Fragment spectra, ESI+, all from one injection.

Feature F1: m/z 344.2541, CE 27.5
m_z:246.177 int:7
m_z:245.188 int:3
m_z:240.195 int:3
m_z:238.180 int:11 assignment:C14H24NO2+
m_z:220.170 int:3
m_z:213.160 int:2
m_z:199.144 int:24 assignment:C10H19N2O2+
m_z:185.164 int:3
m_z:171.149 int:36 assignment:C9H19N2O+
m_z:146.117 int:20 assignment:C7H16NO2+
m_z:132.102 int:2
m_z:120.081 int:2
m_z:91.055 int:11 assignment:C7H7+
m_z:86.097 int:24 assignment:C5H12N+
m_z:84.082 int:2
m_z:81.070 int:2
m_z:79.055 int:2
m_z:72.081 int:100 assignment:C4H10N+
m_z:70.066 int:7 assignment:C4H8N+
m_z:69.071 int:2
m_z:67.055 int:2
m_z:55.055 int:8 assignment:C4H7+
ID: Ion C17H34N3O4+, likely [M+H]+ of C17H33N3O4; structure open.
Ranked candidates for C17H33N3O4 [M+H]+: CCC(C)C(NC(=O)C(NC(=O)C(N)C(C)C)C(C)C)C(=O)OC (in silico) (10%) | none of these (90%)

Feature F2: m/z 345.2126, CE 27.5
m_z:345.215 int:1 assignment:C15H29N4O5+ (precursor)
m_z:328.206 int:1
m_z:231.170 int:4
m_z:214.118 int:16 assignment:C9H16N3O3+
m_z:189.123 int:4 assignment:C8H17N2O3+
m_z:186.123 int:9 assignment:C8H16N3O2+
m_z:169.097 int:3
m_z:157.097 int:2
m_z:132.102 int:3
m_z:129.102 int:7 assignment:C6H13N2O+
m_z:122.027 int:1
m_z:115.050 int:3
m_z:89.060 int:1
m_z:87.056 int:5 assignment:C3H7N2O+
m_z:86.097 int:20 assignment:C5H12N+
m_z:84.081 int:2
m_z:84.045 int:1
m_z:73.085 int:1
m_z:72.081 int:100 assignment:C4H10N+
m_z:70.066 int:3
m_z:60.045 int:1
m_z:55.055 int:5 assignment:C4H7+
ID: Ion C15H29N4O5+, likely [M+H]+ of C15H28N4O5; structure open.
Ranked candidates for C15H28N4O5 [M+H]+: Val-Asn-Ile, CCC(C)C(NC(=O)C(CC(N)=O)NC(=O)C(N)C(C)C)C(=O)O (18%) | Val-Asn-Leu, CC(C)CC(NC(=O)C(CC(N)=O)NC(=O)C(N)C(C)C)C(=O)O (14%) | none of these (68%)

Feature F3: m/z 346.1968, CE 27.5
m_z:239.139 int:8 assignment:C12H19N2O3+
m_z:227.175 int:2
m_z:215.139 int:2
m_z:203.139 int:10 assignment:C9H19N2O3+
m_z:199.181 int:3
m_z:144.065 int:2
m_z:136.076 int:1
m_z:129.102 int:3
m_z:126.055 int:3
m_z:120.081 int:3
m_z:116.071 int:4
m_z:110.071 int:2
m_z:87.100 int:2
m_z:86.097 int:100 assignment:C5H12N+
m_z:84.081 int:7 assignment:C5H10N+
m_z:84.045 int:3
m_z:74.061 int:12 assignment:C3H8NO+
m_z:72.081 int:4 assignment:C4H10N+
m_z:70.066 int:18 assignment:C4H8N+
m_z:69.071 int:5 assignment:C5H9+
m_z:60.045 int:2
m_z:56.050 int:3
ID: Ion C15H28N3O6+, likely [M+H]+ of C15H27N3O6; structure open.

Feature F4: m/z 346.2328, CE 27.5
m_z:337.188 int:6
m_z:256.190 int:4
m_z:247.185 int:18
m_z:240.196 int:12 assignment:C14H26NO2+
m_z:238.180 int:11 assignment:C14H24NO2+
m_z:233.149 int:5 assignment:C10H21N2O4+
m_z:222.185 int:3
m_z:220.169 int:5 assignment:C14H22NO+
m_z:201.123 int:24 assignment:C9H17N2O3+
m_z:173.128 int:64 assignment:C8H17N2O2+
m_z:146.117 int:45 assignment:C7H16NO2+
m_z:128.107 int:8 assignment:C7H14NO+
m_z:120.081 int:4
m_z:93.070 int:4
m_z:87.056 int:10 assignment:C3H7N2O+
m_z:86.097 int:100 assignment:C5H12N+
m_z:81.070 int:4 assignment:C6H9+
m_z:72.081 int:4
m_z:70.066 int:11 assignment:C4H8N+
m_z:69.071 int:4
m_z:67.055 int:3
m_z:60.045 int:15 assignment:C2H6NO+
ID: Ion C16H32N3O5+, likely [M+H]+ of C16H31N3O5; structure open.

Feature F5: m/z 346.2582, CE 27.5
m_z:275.200 int:100 assignment:C18H27O2+ (loss of H9NO3)
m_z:240.196 int:36 assignment:C14H26NO2+
m_z:213.148 int:53 assignment:C12H21O3+
m_z:195.138 int:70
m_z:189.112 int:24 assignment:C9H17O4+
m_z:173.117 int:50 assignment:C9H17O3+
m_z:149.132 int:25 assignment:C11H17+
m_z:133.101 int:27 assignment:C10H13+
m_z:119.086 int:19 assignment:C9H11+
m_z:109.102 int:26 assignment:C8H13+
m_z:107.086 int:51 assignment:C8H11+
m_z:105.070 int:24 assignment:C8H9+
m_z:95.086 int:33 assignment:C7H11+
m_z:93.070 int:46 assignment:C7H9+
m_z:91.055 int:30 assignment:C7H7+
m_z:83.086 int:19 assignment:C6H11+
m_z:81.070 int:79 assignment:C6H9+
m_z:79.055 int:39 assignment:C6H7+
m_z:70.066 int:25
m_z:69.071 int:32 assignment:C5H9+
m_z:67.055 int:62 assignment:C5H7+
m_z:55.055 int:30 assignment:C4H7+
ID: Composition C18H36NO5+; not identified further.

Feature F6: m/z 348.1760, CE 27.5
m_z:306.989 int:9
m_z:252.979 int:23
m_z:234.969 int:9
m_z:201.123 int:37 assignment:C9H17N2O3+
m_z:173.128 int:92 assignment:C8H17N2O2+
m_z:163.039 int:73 assignment:C9H7O3+
m_z:148.060 int:26 assignment:C5H10NO4+
m_z:145.028 int:11 assignment:C9H5O2+
m_z:136.062 int:100 assignment:C4H10NO4+
m_z:135.044 int:18 assignment:C8H7O2+
m_z:130.050 int:7 assignment:C5H8NO3+
m_z:128.107 int:9 assignment:C7H14NO+
m_z:117.034 int:8 assignment:C8H5O+
m_z:102.055 int:6 assignment:C4H8NO2+
m_z:97.029 int:6 assignment:C5H5O2+
m_z:89.039 int:6 assignment:C7H5+
m_z:87.056 int:13 assignment:C3H7N2O+
m_z:86.097 int:75 assignment:C5H12N+
m_z:84.081 int:7 assignment:C5H10N+
m_z:84.045 int:12 assignment:C4H6NO+
m_z:70.066 int:14 assignment:C4H8N+
m_z:60.045 int:21 assignment:C2H6NO+
ID: Ion C14H26N3O7+, likely [M+H]+ of C14H25N3O7; structure open.
Ranked candidates for C14H25N3O7 [M+H]+: Ser-Leu-Glu, CC(C)CC(NC(=O)C(N)CO)C(=O)NC(CCC(=O)O)C(=O)O (30%) | Ser-Ile-Glu, CCC(C)C(NC(=O)C(N)CO)C(=O)NC(CCC(=O)O)C(=O)O (10%) | none of these (60%)

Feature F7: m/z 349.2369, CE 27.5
m_z:349.237 int:85 assignment:C21H33O4+ (precursor)
m_z:275.200 int:81 assignment:C18H27O2+ (loss of C3H6O2)
m_z:238.180 int:29
m_z:179.143 int:30 assignment:C12H19O+
m_z:149.096 int:48 assignment:C10H13O+
m_z:133.101 int:42 assignment:C10H13+
m_z:131.085 int:34 assignment:C10H11+
m_z:119.086 int:53 assignment:C9H11+
m_z:107.086 int:65 assignment:C8H11+
m_z:107.049 int:34 assignment:C7H7O+
m_z:105.070 int:75 assignment:C8H9+
m_z:97.065 int:27 assignment:C6H9O+
m_z:95.086 int:62 assignment:C7H11+
m_z:93.070 int:80 assignment:C7H9+
m_z:91.055 int:74 assignment:C7H7+
m_z:83.050 int:29 assignment:C5H7O+
m_z:81.070 int:83 assignment:C6H9+
m_z:79.055 int:100 assignment:C6H7+
m_z:69.071 int:53 assignment:C5H9+
m_z:67.055 int:84 assignment:C5H7+
m_z:57.034 int:30 assignment:C3H5O+
m_z:55.055 int:54 assignment:C4H7+
ID: C21H33O4+ fits the precursor and fragments; [M+H]+ of C21H32O4. Structure not assigned.

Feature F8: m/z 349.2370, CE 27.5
m_z:349.236 int:33 assignment:C21H33O4+ (precursor)
m_z:275.200 int:19 assignment:C18H27O2+ (loss of C3H6O2)
m_z:219.174 int:100 assignment:C15H23O+
m_z:145.101 int:16 assignment:C11H13+
m_z:136.062 int:12
m_z:133.102 int:21 assignment:C10H13+
m_z:131.086 int:21 assignment:C10H11+
m_z:119.086 int:29 assignment:C9H11+
m_z:117.070 int:15 assignment:C9H9+
m_z:109.065 int:15 assignment:C7H9O+
m_z:107.086 int:26 assignment:C8H11+
m_z:105.070 int:28 assignment:C8H9+
m_z:95.086 int:25 assignment:C7H11+
m_z:93.070 int:36 assignment:C7H9+
m_z:91.055 int:52 assignment:C7H7+
m_z:81.071 int:43 assignment:C6H9+
m_z:79.055 int:31 assignment:C6H7+
m_z:70.066 int:12
m_z:69.071 int:12 assignment:C5H9+
m_z:67.055 int:29 assignment:C5H7+
m_z:57.034 int:30 assignment:C3H5O+
m_z:55.055 int:15 assignment:C4H7+
ID: Level 4: C21H32O4 | [M+H]+.

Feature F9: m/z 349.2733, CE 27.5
m_z:349.273 int:96 assignment:C22H37O3+ (precursor)
m_z:331.264 int:3
m_z:193.158 int:2
m_z:180.146 int:3
m_z:179.143 int:100 assignment:C12H19O+
m_z:135.080 int:3
m_z:123.080 int:28 assignment:C8H11O+
m_z:121.101 int:3
m_z:119.086 int:4
m_z:109.101 int:3
m_z:109.065 int:18 assignment:C7H9O+
m_z:107.086 int:3
m_z:105.070 int:3
m_z:95.086 int:7 assignment:C7H11+
m_z:93.070 int:3
m_z:85.065 int:2
m_z:81.070 int:6 assignment:C6H9+
m_z:79.055 int:3
m_z:71.086 int:2
m_z:69.071 int:3
m_z:67.055 int:4
m_z:57.071 int:4 assignment:C4H9+
ID: Composition C22H37O3+; not identified further.

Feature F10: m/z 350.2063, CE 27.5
m_z:341.203 int:4
m_z:240.196 int:11 assignment:C14H26NO2+
m_z:239.186 int:4
m_z:238.180 int:7 assignment:C14H24NO2+
m_z:222.185 int:4
m_z:220.170 int:3
m_z:205.097 int:10 assignment:C11H13N2O2+
m_z:180.102 int:15 assignment:C10H14NO2+
m_z:177.102 int:33 assignment:C10H13N2O+
m_z:146.117 int:35 assignment:C7H16NO2+
m_z:143.118 int:7 assignment:C7H15N2O+
m_z:120.081 int:100 assignment:C8H10N+
m_z:95.086 int:3
m_z:86.097 int:55 assignment:C5H12N+
m_z:84.081 int:3
m_z:81.070 int:3
m_z:79.055 int:2
m_z:72.081 int:2
m_z:70.066 int:13 assignment:C4H8N+
m_z:69.070 int:2
m_z:67.055 int:3
m_z:55.055 int:3
ID: Ion C18H28N3O4+, likely [M+H]+ of C18H27N3O4; structure open.

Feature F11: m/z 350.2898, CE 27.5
m_z:350.290 int:92 assignment:C18H40NO5+ (precursor)
m_z:332.279 int:32 assignment:C18H38NO4+ (loss of H2O)
m_z:314.268 int:13 assignment:C18H36NO3+ (loss of 2 H2O)
m_z:307.128 int:46
m_z:296.258 int:11 assignment:C18H34NO2+ (loss of 3 H2O)
m_z:278.247 int:8 assignment:C18H32NO+ (loss of H8O4)
m_z:229.155 int:7
m_z:216.077 int:9
m_z:201.123 int:8
m_z:192.085 int:7
m_z:191.081 int:95
m_z:159.092 int:9
m_z:147.092 int:20
m_z:145.076 int:13
m_z:95.086 int:9 assignment:C7H11+
m_z:86.097 int:12 assignment:C5H12N+
m_z:84.081 int:8 assignment:C5H10N+
m_z:81.070 int:10 assignment:C6H9+
m_z:70.066 int:19 assignment:C4H8N+
m_z:69.034 int:9 assignment:C4H5O+
m_z:67.055 int:9 assignment:C5H7+
m_z:60.045 int:100 assignment:C2H6NO+
ID: Ion C18H40NO5+, likely [M+H]+ of C18H39NO5; structure open.

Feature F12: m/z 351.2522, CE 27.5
m_z:351.251 int:57 assignment:C21H35O4+ (precursor)
m_z:259.205 int:70 assignment:C18H27O+ (loss of C3H8O3)
m_z:241.195 int:44 assignment:C18H25+
m_z:231.210 int:32 assignment:C17H27+
m_z:217.195 int:45
m_z:161.132 int:15 assignment:C12H17+
m_z:149.132 int:20 assignment:C11H17+
m_z:147.116 int:21 assignment:C11H15+
m_z:135.117 int:26 assignment:C10H15+
m_z:133.101 int:34 assignment:C10H13+
m_z:123.117 int:35 assignment:C9H15+
m_z:121.101 int:45 assignment:C9H13+
m_z:119.086 int:29 assignment:C9H11+
m_z:109.101 int:51 assignment:C8H13+
m_z:107.086 int:42 assignment:C8H11+
m_z:105.070 int:24 assignment:C8H9+
m_z:95.086 int:72 assignment:C7H11+
m_z:93.070 int:62 assignment:C7H9+
m_z:91.055 int:32 assignment:C7H7+
m_z:81.070 int:100 assignment:C6H9+
m_z:79.055 int:39 assignment:C6H7+
m_z:67.055 int:94 assignment:C5H7+
ID: Level 3: related to MG 18:3, with -H2 (-2.0157 Da). So [M+H]+ of C21H34O4. Reads as two fewer hydrogens (one more ring or double bond). Treat the relationship as a lead only.

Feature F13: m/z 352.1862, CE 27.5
m_z:235.107 int:27 assignment:C12H15N2O3+
m_z:217.049 int:6
m_z:207.113 int:31 assignment:C11H15N2O2+
m_z:189.123 int:8 assignment:C8H17N2O3+
m_z:177.054 int:3
m_z:173.117 int:3
m_z:147.044 int:3
m_z:143.118 int:3
m_z:137.096 int:2
m_z:136.076 int:100 assignment:C8H10NO+
m_z:129.102 int:3
m_z:120.081 int:4 assignment:C8H10N+
m_z:119.049 int:11 assignment:C8H7O+
m_z:118.086 int:8 assignment:C5H12NO2+
m_z:110.071 int:3
m_z:109.101 int:5 assignment:C8H13+
m_z:91.055 int:14 assignment:C7H7+
m_z:86.097 int:10 assignment:C5H12N+
m_z:84.081 int:5 assignment:C5H10N+
m_z:84.045 int:3
m_z:72.081 int:13 assignment:C4H10N+
m_z:70.066 int:9 assignment:C4H8N+
ID: Ion C17H26N3O5+, likely [M+H]+ of C17H25N3O5; structure open.

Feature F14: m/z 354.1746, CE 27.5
m_z:304.704 int:9
m_z:266.175 int:9
m_z:249.060 int:9
m_z:240.196 int:8
m_z:238.180 int:12
m_z:231.050 int:26
m_z:220.170 int:7
m_z:159.029 int:12 assignment:C6H7O5+
m_z:145.049 int:34 assignment:C6H9O4+
m_z:127.039 int:77 assignment:C6H7O3+
m_z:120.081 int:7
m_z:109.029 int:25 assignment:C6H5O2+
m_z:105.019 int:88 assignment:C3H5O4+
m_z:99.044 int:12 assignment:C5H7O2+
m_z:97.029 int:32 assignment:C5H5O2+
m_z:87.008 int:40 assignment:C3H3O3+
m_z:86.097 int:6
m_z:85.029 int:100 assignment:C4H5O2+
m_z:81.034 int:19 assignment:C5H5O+
m_z:70.066 int:15
m_z:69.034 int:33 assignment:C4H5O+
m_z:55.019 int:6 assignment:C3H3O+
ID: Ion C14H28NO9+, likely [M+NH4]+ of C14H24O9; structure open.
Ranked candidates for C14H24O9 [M+NH4]+: CC(C)CCOC1OC(COC(=O)CC(=O)O)C(O)C(O)C1O (in silico) (7%) | CCCCCOC1OC(COC(=O)CC(=O)O)C(O)C(O)C1O (in silico) (5%) | none of these (88%)

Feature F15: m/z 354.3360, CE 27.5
m_z:354.336 int:100 assignment:C22H44NO2+ (precursor)
m_z:336.326 int:9 assignment:C22H42NO+ (loss of H2O)
m_z:326.341 int:4 assignment:C21H44NO+ (loss of CO)
m_z:123.117 int:3 assignment:C9H15+
m_z:111.117 int:4 assignment:C8H15+
m_z:109.101 int:5 assignment:C8H13+
m_z:97.102 int:8 assignment:C7H13+
m_z:95.086 int:11 assignment:C7H11+
m_z:93.070 int:2 assignment:C7H9+
m_z:86.060 int:4 assignment:C4H8NO+
m_z:85.102 int:3 assignment:C6H13+
m_z:84.081 int:5 assignment:C5H10N+
m_z:83.086 int:10 assignment:C6H11+
m_z:81.070 int:10 assignment:C6H9+
m_z:71.086 int:7 assignment:C5H11+
m_z:70.066 int:5 assignment:C4H8N+
m_z:69.071 int:14 assignment:C5H9+
m_z:67.055 int:8 assignment:C5H7+
m_z:60.045 int:4 assignment:C2H6NO+
m_z:58.066 int:18 assignment:C3H8N+
m_z:57.071 int:11 assignment:C4H9+
m_z:55.055 int:8 assignment:C4H7+
ID: Ion C22H44NO2+, likely [M+H]+ of C22H43NO2; structure open.

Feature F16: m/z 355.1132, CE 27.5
m_z:355.113 int:42 assignment:C15H19N2O8+ (precursor)
m_z:337.103 int:40 assignment:C15H17N2O7+ (loss of H2O)
m_z:319.092 int:11 assignment:C15H15N2O6+ (loss of 2 H2O)
m_z:221.055 int:100 assignment:C10H9N2O4+
m_z:205.060 int:7 assignment:C10H9N2O3+
m_z:203.045 int:21 assignment:C10H7N2O3+
m_z:182.081 int:49 assignment:C9H12NO3+
m_z:177.066 int:10 assignment:C9H9N2O2+
m_z:175.050 int:5 assignment:C9H7N2O2+
m_z:164.070 int:48 assignment:C9H10NO2+
m_z:157.040 int:5 assignment:C9H5N2O+
m_z:136.076 int:29 assignment:C8H10NO+
m_z:117.055 int:4 assignment:C5H9O3+
m_z:110.060 int:9 assignment:C6H8NO+
m_z:99.044 int:11 assignment:C5H7O2+
m_z:91.058 int:6
m_z:84.081 int:4 assignment:C5H10N+
m_z:81.034 int:32 assignment:C5H5O+
m_z:71.050 int:9 assignment:C4H7O+
m_z:70.066 int:10 assignment:C4H8N+
m_z:69.034 int:22 assignment:C4H5O+
m_z:55.019 int:5 assignment:C3H3O+
ID: Best ion formula, uncertain: C15H19N2O8+.

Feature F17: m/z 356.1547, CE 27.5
m_z:249.060 int:11
m_z:231.050 int:24
m_z:195.029 int:11 assignment:C9H7O5+
m_z:156.077 int:11
m_z:145.049 int:28 assignment:C6H9O4+
m_z:129.102 int:30
m_z:127.039 int:71 assignment:C6H7O3+
m_z:110.072 int:55
m_z:109.029 int:25 assignment:C6H5O2+
m_z:105.019 int:90 assignment:C3H5O4+
m_z:99.044 int:12 assignment:C5H7O2+
m_z:97.029 int:28 assignment:C5H5O2+
m_z:87.008 int:45 assignment:C3H3O3+
m_z:86.097 int:29
m_z:85.029 int:100 assignment:C4H5O2+
m_z:84.081 int:46
m_z:84.045 int:16
m_z:81.034 int:20 assignment:C5H5O+
m_z:73.065 int:16 assignment:C4H9O+
m_z:72.081 int:23
m_z:70.066 int:88
m_z:69.034 int:30 assignment:C4H5O+
ID: Composition C13H26NO10+; not identified further.

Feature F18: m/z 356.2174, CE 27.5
m_z:245.186 int:1
m_z:243.170 int:2
m_z:240.195 int:3
m_z:238.180 int:4
m_z:225.123 int:4
m_z:220.169 int:2
m_z:197.128 int:21 assignment:C10H17N2O2+
m_z:137.060 int:2
m_z:132.102 int:49 assignment:C6H14NO2+
m_z:129.066 int:2
m_z:120.081 int:1
m_z:95.086 int:2
m_z:93.070 int:2
m_z:91.054 int:2
m_z:86.097 int:100 assignment:C5H12N+
m_z:84.081 int:1
m_z:84.045 int:21 assignment:C4H6NO+
m_z:81.070 int:2
m_z:79.055 int:1
m_z:70.066 int:13 assignment:C4H8N+
m_z:69.071 int:2
m_z:55.055 int:2
ID: Composition C17H30N3O5+; not identified further.

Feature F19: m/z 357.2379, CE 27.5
m_z:357.238 int:100 assignment:C18H33N2O5+ (precursor)
m_z:339.229 int:7 assignment:C18H31N2O4+ (loss of H2O)
m_z:313.212 int:4 assignment:C16H29N2O4+ (loss of C2H4O)
m_z:295.237 int:19 assignment:C17H31N2O2+ (loss of CH2O3)
m_z:277.227 int:4 assignment:C17H29N2O+ (loss of CH4O4)
m_z:256.190 int:16 assignment:C14H26NO3+
m_z:238.180 int:27 assignment:C14H24NO2+
m_z:220.169 int:26 assignment:C14H22NO+
m_z:155.081 int:4 assignment:C7H11N2O2+
m_z:129.102 int:4 assignment:C6H13N2O+
m_z:127.087 int:5 assignment:C6H11N2O+
m_z:122.097 int:3 assignment:C8H12N+
m_z:110.072 int:3
m_z:108.081 int:3 assignment:C7H10N+
m_z:102.055 int:3 assignment:C4H8NO2+
m_z:86.097 int:9 assignment:C5H12N+
m_z:84.081 int:7 assignment:C5H10N+
m_z:84.045 int:4 assignment:C4H6NO+
m_z:74.061 int:3 assignment:C3H8NO+
m_z:72.081 int:3 assignment:C4H10N+
m_z:70.066 int:32 assignment:C4H8N+
m_z:58.066 int:6 assignment:C3H8N+
ID: Best ion formula, uncertain: C18H33N2O5+.

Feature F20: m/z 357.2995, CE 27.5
m_z:339.289 int:64 assignment:C21H39O3+ (loss of H2O)
m_z:265.253 int:79 assignment:C18H33O+ (loss of C3H8O3)
m_z:247.242 int:71 assignment:C18H31+
m_z:149.133 int:29 assignment:C11H17+
m_z:135.117 int:49 assignment:C10H15+
m_z:121.101 int:76 assignment:C9H13+
m_z:109.101 int:46 assignment:C8H13+
m_z:107.086 int:38 assignment:C8H11+
m_z:97.102 int:48 assignment:C7H13+
m_z:97.065 int:23 assignment:C6H9O+
m_z:95.086 int:79 assignment:C7H11+
m_z:93.070 int:47 assignment:C7H9+
m_z:88.076 int:20
m_z:83.086 int:69 assignment:C6H11+
m_z:81.070 int:88 assignment:C6H9+
m_z:79.055 int:34 assignment:C6H7+
m_z:71.086 int:19 assignment:C5H11+
m_z:70.066 int:24
m_z:69.071 int:100 assignment:C5H9+
m_z:67.055 int:69 assignment:C5H7+
m_z:57.071 int:35 assignment:C4H9+
m_z:55.055 int:62 assignment:C4H7+
ID: Lipid MG 18:1 (C21H40O4, [M+H]+), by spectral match.

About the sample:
Source given for the study: Carica papaya
Acquired on: Q Exactive
Dataset: Reference metabolome of Carica papaya, several tissues, redundant spectra removed
